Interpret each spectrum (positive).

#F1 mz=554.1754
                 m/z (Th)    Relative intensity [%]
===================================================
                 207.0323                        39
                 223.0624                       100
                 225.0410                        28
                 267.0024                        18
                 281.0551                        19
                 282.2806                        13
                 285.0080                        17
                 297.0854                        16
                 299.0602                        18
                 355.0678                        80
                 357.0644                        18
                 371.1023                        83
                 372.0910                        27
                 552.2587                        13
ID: No annotation. Observed at 11.0 min.

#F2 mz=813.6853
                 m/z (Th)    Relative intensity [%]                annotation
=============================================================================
                 125.0004                         4
                 184.0724                       100              C5H15NO4P+
                 185.0760                         8
                 341.3044                         3
                 627.5301                         4
                 628.5350                         3
                 629.5483                         4
                 809.5869                         4
                 810.5999                        17
                 811.6040                         7
                 813.6843                        10 C47H94N2O6P+ (precursor)
ID: Level 3: SM 42:2;O2 | C47H93N2O6P | [M+H]+. Observed at 11.1 min.

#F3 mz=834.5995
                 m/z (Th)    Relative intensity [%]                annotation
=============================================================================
                  86.0957                         2
                 124.9999                         4
                 184.0726                       100              C5H15NO4P+
                 185.0776                         4
                 207.9980                         3
                 650.6354                         3
                 651.5345                         8               C43H71O4+
                 652.5366                         5
                 653.5490                         3
                 668.6569                         9
                 669.6587                         4
                 831.7186                         3
                 832.5811                         4
                 834.6018                        42 C48H85NO8P+ (precursor)
ID: PC 40:6, C48H84NO8P, [M+H]+; phosphatidylcholine by its class-specific fragments. Only the total of carbons and double bonds is known. Observed at 11.0 min.

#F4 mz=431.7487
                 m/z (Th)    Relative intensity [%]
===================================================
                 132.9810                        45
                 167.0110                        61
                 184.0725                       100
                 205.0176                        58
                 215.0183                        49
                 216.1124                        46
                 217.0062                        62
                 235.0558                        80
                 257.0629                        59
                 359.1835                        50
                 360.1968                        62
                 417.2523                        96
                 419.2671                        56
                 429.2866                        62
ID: Unknown. Observed at 11.3 min.

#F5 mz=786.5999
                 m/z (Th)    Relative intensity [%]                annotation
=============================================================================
                 184.0725                       100              C5H15NO4P+
                 185.0756                         7
                 605.5493                         5               C39H73O4+
                 782.5728                         3
                 783.5697                         4
                 784.5803                         5
                 786.5995                        21 C44H85NO8P+ (precursor)
ID: Level 3: PC 36:2 | C44H84NO8P | [M+H]+. Sum composition; the individual chains are not resolved. Observed at 11.0 min.

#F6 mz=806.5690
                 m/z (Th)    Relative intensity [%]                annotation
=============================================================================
                 124.9975                         4
                 184.0721                       100              C5H15NO4P+
                 185.0758                         3
                 625.5175                         3
                 804.5585                         3
                 806.5713                        35 C46H81NO8P+ (precursor)
ID: Fragments are those of a phosphatidylcholine. Mass fits PC 38:6, C46H80NO8P, as [M+H]+. Only the total of carbons and double bonds is known. Observed at 11.1 min.

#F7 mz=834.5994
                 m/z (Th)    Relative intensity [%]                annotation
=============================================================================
                 184.0729                       100
                 185.0757                         7
                 282.2813                         3
                 300.2887                         5              C18H38NO2+
                 650.6413                         5
                 651.5304                         9
                 651.6465                         4
                 652.5347                         6             C39H75NO4P+
                 653.5441                         4
                 668.6567                        20
                 669.6548                        11               C46H85O2+
                 830.5562                         8
                 832.5841                        11
                 834.6016                        46 C48H85NO8P+ (precursor)
ID: PC 40:6, C48H84NO8P, [M+H]+; phosphatidylcholine by its class-specific fragments. Observed at 11.3 min.

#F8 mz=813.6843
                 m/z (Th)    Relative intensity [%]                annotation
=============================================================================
                 124.9997                         5                C2H6O4P+
                 146.9836                         4                C4H4O4P+
                 184.0727                       100              C5H15NO4P+
                 185.0743                         7
                 207.9957                         3
                 341.3055                         6
                 627.5370                         6
                 628.5408                         3
                 629.5509                         6
                 630.5495                         3
                 809.5804                         4
                 810.5955                        15
                 811.6118                         9
                 813.6847                        10 C47H94N2O6P+ (precursor)
ID: Ion C47H94N2O6P+, likely [M+H]+ of C47H93N2O6P; structure open. Likely class: Sphingolipids. (p = 0.91). Observed at 10.9 min.

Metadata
Organism or sample type: Mus musculus
Acquired on: Bruker impact HD (Q-TOF)
Study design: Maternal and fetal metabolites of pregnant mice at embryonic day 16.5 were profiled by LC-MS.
Time: embryonic day 16.5
Data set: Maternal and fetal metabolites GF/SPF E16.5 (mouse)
